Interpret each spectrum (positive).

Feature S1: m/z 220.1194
220.120[1000] <C9H18NO5+ precursor>, 202.108[294] <C9H16NO4+ (loss of H2O)>, 90.055[257] <C3H8NO2+ (loss of C6H10O3)>, 184.099[46] <C9H14NO3+ (loss of 2 H2O)>, 132.103[36], 98.024[34] <C4H4NO2+ (loss of C5H14O3)>, 116.036[33] <C4H6NO3+ (loss of C5H12O2)>, 172.097[30], 142.085[27], 156.100[23], 132.046[23], 199.057[23], 124.076[22] <C7H10NO+ (loss of C2H8O4)>, 160.100[22], 184.073[21], 174.110[19], 91.063[18], 85.062[16], 175.092[16], 103.075[15] <C5H11O2+ (loss of C4H7NO3)>, 117.038[15], 124.035[15]
Interpretation: C9H17NO5, [M+H]+: pantothenic acid or an isomer (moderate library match). CC(C)(CO)C(O)C(=O)NCCC(=O)O. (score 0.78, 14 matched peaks). RT = 0.9 min

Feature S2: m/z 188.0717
188.073[1000] <C11H10NO2+ precursor>, 146.061[478] <C9H8NO+ (loss of C2H2O)>, 144.082[145] <C10H10N+ (loss of CO2)>, 170.062[119] <C11H8NO+ (loss of H2O)>, 128.106[109], 145.137[98], 118.068[79], 142.065[60] <C10H8N+ (loss of CH2O2)>, 84.045[54] <C4H6NO+ (loss of C7H4O)>, 117.078[54], 136.955[54], 177.032[48], 124.021[45], 163.941[45], 139.043[44], 141.962[44], 145.110[43], 181.956[41], 146.999[37], 86.096[35], 115.978[35], 125.963[31]
Interpretation: The ion is C11H10NO2+. Confidence 0.98. RT = 1.5 min

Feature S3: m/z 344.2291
327.203[1000] <C14H31O8+ (loss of NH3)>, 133.087[286], 89.061[268] <C4H9O2+ (piece *CCOCCO)>, 328.206[155], 177.113[121] <C8H17O4+ (piece *CCOCCOCCOCCO)>, 344.228[76] <C14H34NO8+ precursor>
Interpretation: C14H30O8, seen as [M+NH4]+; assigned to heptaethylene glycol, OCCOCCOCCOCCOCCOCCOCCO. Confidence 0.97. RT = 2.3 min.
Structure candidates for C14H30O8 [M+NH4]+, most likely first: heptaethylene glycol, OCCOCCOCCOCCOCCOCCOCCO, p=0.97; not listed, p=0.03

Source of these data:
Source: Homo sapiens
Instrument: maXis
Preparation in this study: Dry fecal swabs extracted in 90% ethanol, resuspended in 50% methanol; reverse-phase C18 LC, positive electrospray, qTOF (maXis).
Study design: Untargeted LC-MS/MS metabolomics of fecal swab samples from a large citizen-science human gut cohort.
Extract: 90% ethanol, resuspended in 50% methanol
Material: feces
Study: AmericanGut3K dataset
Tags: Fecal
